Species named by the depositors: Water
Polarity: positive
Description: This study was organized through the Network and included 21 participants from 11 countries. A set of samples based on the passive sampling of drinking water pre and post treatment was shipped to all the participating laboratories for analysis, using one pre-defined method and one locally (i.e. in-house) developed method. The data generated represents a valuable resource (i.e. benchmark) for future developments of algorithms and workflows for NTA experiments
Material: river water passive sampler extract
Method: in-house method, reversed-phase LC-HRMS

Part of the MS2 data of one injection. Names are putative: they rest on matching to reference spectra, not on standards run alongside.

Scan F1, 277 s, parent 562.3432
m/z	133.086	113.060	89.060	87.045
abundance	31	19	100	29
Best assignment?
Ion C24H52NO13+, likely [M+NH4]+ of C24H48O13; structure open.
Structure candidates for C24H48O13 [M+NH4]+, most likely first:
COC(=O)CCOCCOCCOCCOCCOCCOCCOCCOCCOCCOCCO, p=0.40
O=C(O)CCCOCCOCCOCCOCCOCCOCCOCCOCCOCCOCCO (in silico), p=0.04
none of these, p=0.56
Peak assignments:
133.086 C6H13O3+
113.060 C6H9O2+
89.060 C4H9O2+
87.045 C4H7O2+

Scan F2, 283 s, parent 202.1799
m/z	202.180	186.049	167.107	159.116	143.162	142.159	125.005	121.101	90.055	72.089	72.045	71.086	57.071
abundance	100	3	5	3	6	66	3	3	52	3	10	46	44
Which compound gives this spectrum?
Ion C11H24NO2+, likely [M+H]+ of C11H23NO2; structure open. Likely class: Carboxylic acids and derivatives.
Peak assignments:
202.180 precursor
142.159 C9H20N+ (loss of C2H4O2)
121.101 C9H13+ (loss of C2H11NO2)
90.055 C3H8NO2+ (loss of C8H16)
72.045 C3H6NO+ (loss of C8H18O)
71.086 C5H11+ (loss of C6H13NO2)
57.071 C4H9+ (loss of C7H15NO2)

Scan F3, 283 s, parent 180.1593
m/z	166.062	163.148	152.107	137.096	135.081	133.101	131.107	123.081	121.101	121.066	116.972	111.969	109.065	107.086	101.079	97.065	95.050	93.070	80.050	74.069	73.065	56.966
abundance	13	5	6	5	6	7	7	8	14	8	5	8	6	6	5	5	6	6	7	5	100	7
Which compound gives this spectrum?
Ion C8H22NO3+, likely [M+NH4]+ of C8H18O3; structure open. Likely class: Organooxygen compounds.
Peak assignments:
131.107 C7H15O2+ (loss of CH7NO)
97.065 C6H9O+ (loss of C2H13NO2)
93.070 C7H9+ (loss of CH13NO3)
73.065 C4H9O+ (loss of C4H13NO2)

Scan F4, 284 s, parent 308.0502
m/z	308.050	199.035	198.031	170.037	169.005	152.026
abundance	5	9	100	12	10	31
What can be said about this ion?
[M+H]+ of Clopidogrel carboxylic acid (C15H14ClNO2S); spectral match. O=C(O)C(c1ccccc1Cl)N1CCc2sccc2C1. Belongs to Organic acids and derivatives > Carboxylic acids and derivatives.
Peak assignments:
308.050 precursor
198.031 C9H9ClNO2+ (loss of C6H6S)
170.037 C8H9ClNO+ (loss of C7H6OS)
169.005 C8H6ClO2+ from *C(C(=O)O)c1ccccc1Cl
152.026 C8H7ClN+ (loss of C7H8O2S)

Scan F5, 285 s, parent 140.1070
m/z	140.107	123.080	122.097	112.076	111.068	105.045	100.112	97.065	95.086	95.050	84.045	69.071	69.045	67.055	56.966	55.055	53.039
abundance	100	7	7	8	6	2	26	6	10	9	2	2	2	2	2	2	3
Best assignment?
The ion is C8H14NO+.
Peak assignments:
140.107 precursor
123.080 C8H11O+ (loss of NH3)
122.097 C8H12N+ (loss of H2O)
112.076 C6H10NO+ (loss of C2H4)
97.065 C6H9O+ (loss of C2H5N)
95.086 C7H11+ (loss of CH3NO)
95.050 C6H7O+ (loss of C2H7N)
84.045 C4H6NO+ (loss of C4H8)
69.071 C5H9+ (loss of C3H5NO)
67.055 C5H7+ (loss of C3H7NO)
55.055 C4H7+ (loss of C4H7NO)
53.039 C4H5+ (loss of C4H9NO)

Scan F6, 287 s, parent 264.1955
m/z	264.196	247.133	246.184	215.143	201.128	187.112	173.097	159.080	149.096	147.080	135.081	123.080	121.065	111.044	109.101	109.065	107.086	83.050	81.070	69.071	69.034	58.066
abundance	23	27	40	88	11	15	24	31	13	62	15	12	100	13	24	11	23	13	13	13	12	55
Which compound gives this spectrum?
The ion is C16H26NO2+.
Peak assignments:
264.196 precursor
246.184 C16H24NO+ (loss of H2O)
215.143 C15H19O+ (loss of CH7NO)
201.128 C14H17O+ (loss of C2H9NO)
187.112 C13H15O+ (loss of C3H11NO)
149.096 C10H13O+ (loss of C6H13NO)
147.080 C10H11O+ (loss of C6H15NO)
135.081 C9H11O+ (loss of C7H15NO)
123.080 C8H11O+ (loss of C8H15NO)
121.065 C8H9O+ (loss of C8H17NO)
111.044 C6H7O2+ (loss of C10H19N)
109.101 C8H13+ (loss of C8H13NO2)
109.065 C7H9O+ (loss of C9H17NO)
107.086 C8H11+ (loss of C8H15NO2)
83.050 C5H7O+ (loss of C11H19NO)
81.070 C6H9+ (loss of C10H17NO2)
69.071 C5H9+ (loss of C11H17NO2)
69.034 C4H5O+ (loss of C12H21NO)

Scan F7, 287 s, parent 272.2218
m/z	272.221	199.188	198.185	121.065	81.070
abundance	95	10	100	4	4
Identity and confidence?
The ion is C15H30NO3+.
Peak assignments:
272.221 precursor
198.185 C12H24NO+ (loss of C3H6O2)
121.065 C8H9O+ (loss of C7H21NO2)
81.070 C6H9+ (loss of C9H21NO3)

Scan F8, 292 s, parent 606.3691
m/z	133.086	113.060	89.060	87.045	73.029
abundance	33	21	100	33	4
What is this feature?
Ion C26H56NO14+, likely [M+NH4]+ of C26H52O14; structure open.
Structure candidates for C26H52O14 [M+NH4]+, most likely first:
COC(=O)CCOCCOCCOCCOCCOCCOCCOCCOCCOCCOCCOCCO, p=0.27
OCCOCCOCCOCCOCCOCCOC=COCCOCCOCCOCCOCCOCCO (in silico), p=0.04
CC(=O)OCCOCCOCCOCCOCCOCCOCCOCCOCCOCCOCCOCCO (in silico), p=0.03
none of these, p=0.66
Peak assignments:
133.086 C6H13O3+
113.060 C6H9O2+
89.060 C4H9O2+
87.045 C4H7O2+
73.029 C3H5O2+

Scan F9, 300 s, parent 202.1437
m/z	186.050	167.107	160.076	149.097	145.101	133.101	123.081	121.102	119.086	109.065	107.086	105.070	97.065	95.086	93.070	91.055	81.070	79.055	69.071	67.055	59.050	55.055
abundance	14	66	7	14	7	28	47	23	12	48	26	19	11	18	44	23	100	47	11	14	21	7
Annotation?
Ion C10H20NO3+, likely [M+NH4]+ of C10H16O3; structure open.
Peak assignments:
167.107 C10H15O2+ (loss of H2O + NH3)
149.097 C10H13O+ (loss of 2 H2O + NH3)
123.081 C8H11O+ (loss of C2H9NO2)
121.102 C9H13+ (loss of CH7NO3)
119.086 C9H11+ (loss of CH9NO3)
109.065 C7H9O+ (loss of C3H11NO2)
107.086 C8H11+ (loss of C2H9NO3)
105.070 C8H9+ (loss of C2H11NO3)
97.065 C6H9O+ (loss of C4H11NO2)
95.086 C7H11+ (loss of C3H9NO3)
93.070 C7H9+ (loss of C3H11NO3)
91.055 C7H7+ (loss of C3H13NO3)
81.070 C6H9+ (loss of C4H11NO3)
79.055 C6H7+ (loss of C4H13NO3)
69.071 C5H9+ (loss of C5H11NO3)
67.055 C5H7+ (loss of C5H13NO3)
59.050 C3H7O+ (loss of C7H13NO2)
55.055 C4H7+ (loss of C6H13NO3)

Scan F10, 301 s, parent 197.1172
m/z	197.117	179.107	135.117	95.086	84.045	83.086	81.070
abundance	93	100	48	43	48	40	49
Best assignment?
Ion C11H17O3+, likely [M+H]+ of C11H16O3; structure open.
Structure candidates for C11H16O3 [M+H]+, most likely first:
Loliolide, CC1(C)CC(O)CC2(C)OC(=O)C=C12, p=0.11
4,4,7-trimethyl-4a,5,6,8a-tetrahydro-1,3-benzodioxin-2-one, CC1=CC2OC(=O)OC(C)(C)C2CC1, p=0.06
none of these, p=0.83
Peak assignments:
197.117 precursor
179.107 C11H15O2+ (loss of H2O)
135.117 C10H15+ (loss of CH2O3)
95.086 C7H11+ (loss of C4H6O3)
83.086 C6H11+ (loss of C5H6O3)
81.070 C6H9+ (loss of C5H8O3)

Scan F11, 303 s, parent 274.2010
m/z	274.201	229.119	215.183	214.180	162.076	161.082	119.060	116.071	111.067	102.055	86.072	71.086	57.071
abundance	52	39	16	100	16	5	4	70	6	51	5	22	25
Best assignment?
Ion C14H28NO4+, likely [M+H]+ of C14H27NO4; structure open. Likely class: Carboxylic acids and derivatives.
Structure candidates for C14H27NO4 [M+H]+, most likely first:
3-[2-carboxyethyl(octyl)amino]propanoic acid, CCCCCCCCN(CCC(=O)O)CCC(=O)O, p=0.36
3-[2-carboxyethyl(2-ethylhexyl)amino]propanoic acid, CCCCC(CC)CN(CCC(=O)O)CCC(=O)O, p=0.18
none of these, p=0.46
Peak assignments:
274.201 precursor
214.180 C12H24NO2+ (loss of C2H4O2)
162.076 C6H12NO4+ (loss of C8H16)
116.071 C5H10NO2+ (loss of C9H18O2)
102.055 C4H8NO2+ (loss of C10H20O2)
71.086 C5H11+
57.071 C4H9+

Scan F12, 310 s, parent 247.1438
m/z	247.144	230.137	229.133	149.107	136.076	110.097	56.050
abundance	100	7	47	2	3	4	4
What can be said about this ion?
The ion is C14H19N2O2+.
Peak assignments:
247.144 precursor
229.133 C14H17N2O+ (loss of H2O)
149.107 C9H13N2+ (loss of C5H6O2)
136.076 C8H10NO+ (loss of C6H9NO)
110.097 C7H12N+ (loss of C7H7NO2)
56.050 C3H6N+ (loss of C11H13NO2)

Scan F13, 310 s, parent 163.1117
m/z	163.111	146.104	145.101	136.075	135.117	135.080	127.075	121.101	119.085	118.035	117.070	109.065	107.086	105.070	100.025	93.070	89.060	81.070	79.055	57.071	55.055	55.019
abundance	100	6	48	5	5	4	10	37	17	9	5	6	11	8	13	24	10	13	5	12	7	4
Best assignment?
The ion is C11H15O+.
Peak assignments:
163.111 precursor
145.101 C11H13+ (loss of H2O)
135.117 C10H15+ (loss of CO)
135.080 C9H11O+ (loss of C2H4)
121.101 C9H13+ (loss of C2H2O)
119.085 C9H11+ (loss of C2H4O)
117.070 C9H9+ (loss of C2H6O)
109.065 C7H9O+ (loss of C4H6)
107.086 C8H11+ (loss of C3H4O)
105.070 C8H9+ (loss of C3H6O)
93.070 C7H9+ (loss of C4H6O)
81.070 C6H9+ (loss of C5H6O)
79.055 C6H7+ (loss of C5H8O)
57.071 C4H9+ (loss of C7H6O)
55.055 C4H7+ (loss of C7H8O)
55.019 C3H3O+ (loss of C8H12)

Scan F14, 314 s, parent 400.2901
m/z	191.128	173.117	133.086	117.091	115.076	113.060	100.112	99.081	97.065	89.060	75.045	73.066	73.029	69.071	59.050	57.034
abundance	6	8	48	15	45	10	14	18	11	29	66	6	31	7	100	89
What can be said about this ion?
Ion C18H42NO8+, likely [M+NH4]+ of C18H38O8; structure open.
Peak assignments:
191.128 C9H19O4+
173.117 C9H17O3+
133.086 C6H13O3+
117.091 C6H13O2+
115.076 C6H11O2+
113.060 C6H9O2+
99.081 C6H11O+
97.065 C6H9O+
89.060 C4H9O2+
75.045 C3H7O2+
73.066 C4H9O+
73.029 C3H5O2+
69.071 C5H9+
59.050 C3H7O+
57.034 C3H5O+

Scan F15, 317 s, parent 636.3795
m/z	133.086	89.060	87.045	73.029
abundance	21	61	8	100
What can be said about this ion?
Ion C27H58NO15+, likely [M+NH4]+ of C27H54O15; structure open. Likely class: Carboxylic acids and derivatives.
Structure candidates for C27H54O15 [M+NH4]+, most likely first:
O=C(O)CCOCCOCCOCCOCCOCCOCCOCCOCCOCCOCCOCCOCCO, p=0.16
O=COCCOCCOCCOCCOCCOCCOCCOCCOCCOCCOCCOCCOCCO (in silico), p=0.11
COC(=O)COCCOCCOCCOCCOCCOCCOCCOCCOCCOCCOCCOCCO, p=0.07
none of these, p=0.66
Peak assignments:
133.086 C6H13O3+
89.060 C4H9O2+
87.045 C4H7O2+
73.029 C3H5O2+

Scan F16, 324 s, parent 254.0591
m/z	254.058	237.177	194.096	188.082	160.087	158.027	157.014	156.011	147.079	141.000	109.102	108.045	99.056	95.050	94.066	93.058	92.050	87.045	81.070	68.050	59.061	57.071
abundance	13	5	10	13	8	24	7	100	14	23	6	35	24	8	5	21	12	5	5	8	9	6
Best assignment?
Ion C10H12N3O3S+, likely [M+H]+ of C10H11N3O3S; structure open. Likely class: Benzene and substituted derivatives.
Peak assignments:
254.058 precursor
188.082 C10H10N3O+ (loss of H2O2S)
160.087 C9H10N3+ (loss of CH2O3S)
158.027 C6H8NO2S+ (loss of C4H4N2O)
156.011 C6H6NO2S+ (loss of C4H6N2O)
147.079 C8H9N3+•
141.000 C6H5O2S+ (loss of C4H7N3O)
108.045 C6H6NO+ (loss of C4H6N2O2S)
99.056 C4H7N2O+ (loss of C6H5NO2S)
95.050 C6H7O+ (loss of C4H5N3O2S)
94.066 C6H8N+ (loss of C4H4N2O3S)
93.058 C6H7N+•
92.050 C6H6N+ (loss of C4H6N2O3S)
87.045 C4H7O2+ (loss of C6H5N3OS)
81.070 C6H9+ (loss of C4H3N3O3S)
68.050 C4H6N+ (loss of C6H6N2O3S)
59.061 C2H7N2+ (loss of C8H5NO3S)
57.071 C4H9+ (loss of C6H3N3O3S)

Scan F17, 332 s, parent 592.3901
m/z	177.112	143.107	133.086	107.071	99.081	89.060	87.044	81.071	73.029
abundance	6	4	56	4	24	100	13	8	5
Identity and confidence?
Ion C26H58NO13+, likely [M+NH4]+ of C26H54O13; structure open.
Peak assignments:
177.112 C8H17O4+
143.107 C8H15O2+
133.086 C6H13O3+
107.071 C4H11O3+
99.081 C6H11O+
89.060 C4H9O2+
87.044 C4H7O2+
81.071 C6H9+
73.029 C3H5O2+

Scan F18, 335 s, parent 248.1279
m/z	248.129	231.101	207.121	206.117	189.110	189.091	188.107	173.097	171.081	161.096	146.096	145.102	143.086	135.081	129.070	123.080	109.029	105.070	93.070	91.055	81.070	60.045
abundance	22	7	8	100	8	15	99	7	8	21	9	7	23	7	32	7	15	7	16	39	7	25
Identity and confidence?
Ion C14H18NO3+, likely [M+H]+ of C14H17NO3; structure open.
Peak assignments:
248.129 precursor
231.101 C14H15O3+ (loss of NH3)
206.117 C12H16NO2+ (loss of C2H2O)
189.091 C12H13O2+ (loss of C2H5NO)
188.107 C12H14NO+ (loss of C2H4O2)
173.097 C12H13O+ (loss of C2H5NO2)
171.081 C12H11O+ (loss of C2H7NO2)
161.096 C11H13O+ (loss of C3H5NO2)
146.096 C10H12N+ (loss of C4H6O3)
145.102 C11H13+ (loss of C3H5NO3)
143.086 C11H11+ (loss of C3H7NO3)
135.081 C9H11O+ (loss of C5H7NO2)
129.070 C10H9+ (loss of C4H9NO3)
123.080 C8H11O+ (loss of C6H7NO2)
109.029 C6H5O2+ (loss of C8H13NO)
105.070 C8H9+ (loss of C6H9NO3)
93.070 C7H9+ (loss of C7H9NO3)
91.055 C7H7+ (loss of C7H11NO3)
81.070 C6H9+ (loss of C8H9NO3)
60.045 C2H6NO+ (loss of C12H12O2)

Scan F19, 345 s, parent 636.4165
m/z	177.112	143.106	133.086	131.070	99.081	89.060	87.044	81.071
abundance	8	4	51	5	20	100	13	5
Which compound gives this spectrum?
Ion C28H62NO14+, likely [M+NH4]+ of C28H58O14; structure open.
Peak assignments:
177.112 C8H17O4+
143.106 C8H15O2+
133.086 C6H13O3+
131.070 C6H11O3+
99.081 C6H11O+
89.060 C4H9O2+
87.044 C4H7O2+
81.071 C6H9+

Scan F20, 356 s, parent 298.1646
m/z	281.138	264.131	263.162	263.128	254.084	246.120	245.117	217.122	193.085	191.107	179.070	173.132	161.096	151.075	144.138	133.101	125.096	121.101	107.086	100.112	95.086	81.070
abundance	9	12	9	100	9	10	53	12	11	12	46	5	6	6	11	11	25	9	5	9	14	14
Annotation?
Ion C15H24NO5+, likely [M+NH4]+ of C15H20O5; structure open.
Peak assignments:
281.138 C15H21O5+ (loss of NH3)
263.128 C15H19O4+ (loss of H2O + NH3)
245.117 C15H17O3+ (loss of 2 H2O + NH3)
217.122 C14H17O2+ (loss of CH7NO3)
193.085 C11H13O3+ (loss of C4H11NO2)
191.107 C12H15O2+ (loss of C3H9NO3)
179.070 C10H11O3+ (loss of C5H13NO2)
173.132 C13H17+ (loss of C2H7NO5)
161.096 C11H13O+ (loss of C4H11NO4)
151.075 C9H11O2+ (loss of C6H13NO3)
133.101 C10H13+ (loss of C5H11NO5)
125.096 C8H13O+ (loss of C7H11NO4)
121.101 C9H13+ (loss of C6H11NO5)
107.086 C8H11+ (loss of C7H13NO5)
95.086 C7H11+
81.070 C6H9+

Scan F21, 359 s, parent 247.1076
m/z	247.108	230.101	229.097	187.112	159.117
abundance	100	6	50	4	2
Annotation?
The ion is C13H15N2O3+.
Peak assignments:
247.108 precursor
229.097 C13H13N2O2+ (loss of H2O)
159.117 C12H15+ (loss of CN2O3)

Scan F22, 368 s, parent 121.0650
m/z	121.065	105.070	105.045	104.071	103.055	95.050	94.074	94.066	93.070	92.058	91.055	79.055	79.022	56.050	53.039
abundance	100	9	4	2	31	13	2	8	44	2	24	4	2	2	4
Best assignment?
The ion is C8H9O+. Likely class: Benzene and substituted derivatives.
Peak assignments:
121.065 precursor
103.055 C8H7+ (loss of H2O)
95.050 C6H7O+ (loss of C2H2)
93.070 C7H9+ (loss of CO)
91.055 C7H7+ (loss of CH2O)
79.055 C6H7+ (loss of C2H2O)
53.039 C4H5+ (loss of C4H4O)

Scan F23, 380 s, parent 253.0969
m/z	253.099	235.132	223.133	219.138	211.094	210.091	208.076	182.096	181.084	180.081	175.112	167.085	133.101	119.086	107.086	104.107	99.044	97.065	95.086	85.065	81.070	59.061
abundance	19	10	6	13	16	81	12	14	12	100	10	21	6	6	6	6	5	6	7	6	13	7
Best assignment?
Ion C15H13N2O2+, likely [M+H]+ of C15H12N2O2; structure open.
Structure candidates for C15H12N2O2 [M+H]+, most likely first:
Oxcarbazepine, NC(=O)N1c2ccccc2CC(=O)c2ccccc21, p=0.17
Carbamazepine-10,11-epoxide, NC(=O)N1c2ccccc2C2OC2c2ccccc21, p=0.07
NC(=O)N1C2=CC3OC3C=C2C=Cc2ccccc21, p=0.03
none of these, p=0.73
Peak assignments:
253.099 precursor
210.091 C14H12NO+ (loss of HNCO)
208.076 C14H10NO+ (loss of CH3NO)
182.096 C13H12N+ (loss of C2HNO2)
180.081 C13H10N+ (loss of C2H3NO2)
167.085 C13H11+ (loss of C2H2N2O2)
99.044 C5H7O2+ (loss of C10H6N2)

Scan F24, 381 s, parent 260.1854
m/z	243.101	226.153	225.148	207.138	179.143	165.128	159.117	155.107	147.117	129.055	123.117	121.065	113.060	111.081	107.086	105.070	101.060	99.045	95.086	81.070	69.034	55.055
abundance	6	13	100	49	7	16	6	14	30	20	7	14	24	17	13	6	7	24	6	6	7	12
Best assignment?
Ion C13H26NO4+, likely [M+NH4]+ of C13H22O4; structure open.
Peak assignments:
225.148 C13H21O3+ (loss of H2O + NH3)
207.138 C13H19O2+ (loss of 2 H2O + NH3)
179.143 C12H19O+ (loss of CH7NO3)
165.128 C11H17O+ (loss of C2H9NO3)
159.117 C12H15+ (loss of CH11NO4)
155.107 C9H15O2+ (loss of C4H11NO2)
147.117 C11H15+ (loss of C2H11NO4)
129.055 C6H9O3+ (loss of C7H17NO)
123.117 C9H15+ (loss of C4H11NO4)
121.065 C8H9O+ (loss of C5H17NO3)
113.060 C6H9O2+ (loss of C7H17NO2)
111.081 C7H11O+ (loss of C6H15NO3)
107.086 C8H11+ (loss of C5H15NO4)
105.070 C8H9+ (loss of C5H17NO4)
101.060 C5H9O2+ (loss of C8H17NO2)
99.045 C5H7O2+ (loss of C8H19NO2)
95.086 C7H11+ (loss of C6H15NO4)
81.070 C6H9+ (loss of C7H17NO4)
69.034 C4H5O+ (loss of C9H21NO3)
55.055 C4H7+

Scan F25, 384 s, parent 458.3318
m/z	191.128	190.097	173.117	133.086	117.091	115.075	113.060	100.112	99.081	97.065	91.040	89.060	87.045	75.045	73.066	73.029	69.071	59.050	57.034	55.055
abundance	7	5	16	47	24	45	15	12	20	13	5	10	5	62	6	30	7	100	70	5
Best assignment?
Ion C21H48NO9+, likely [M+NH4]+ of C21H44O9; structure open. Likely class: Organooxygen compounds.
Structure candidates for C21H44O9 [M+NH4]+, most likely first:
CC(O)COC(C)COCC(COCC(C)OCC(C)O)OCC(C)OCC(C)O, p=0.18
CC(CO)OCC(C)OCC(C)OCC(C)OCC(C)OCC(C)OCC(O)CO, p=0.09
CC(O)COC(CO)COC(C)COC(C)COC(C)COC(C)COC(C)CO (in silico), p=0.05
none of these, p=0.68
Peak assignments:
191.128 C9H19O4+
173.117 C9H17O3+
133.086 C6H13O3+
117.091 C6H13O2+
115.075 C6H11O2+
113.060 C6H9O2+
99.081 C6H11O+
97.065 C6H9O+
91.040 C3H7O3+
89.060 C4H9O2+
87.045 C4H7O2+
75.045 C3H7O2+
73.066 C4H9O+
73.029 C3H5O2+
69.071 C5H9+
59.050 C3H7O+
57.034 C3H5O+
55.055 C4H7+
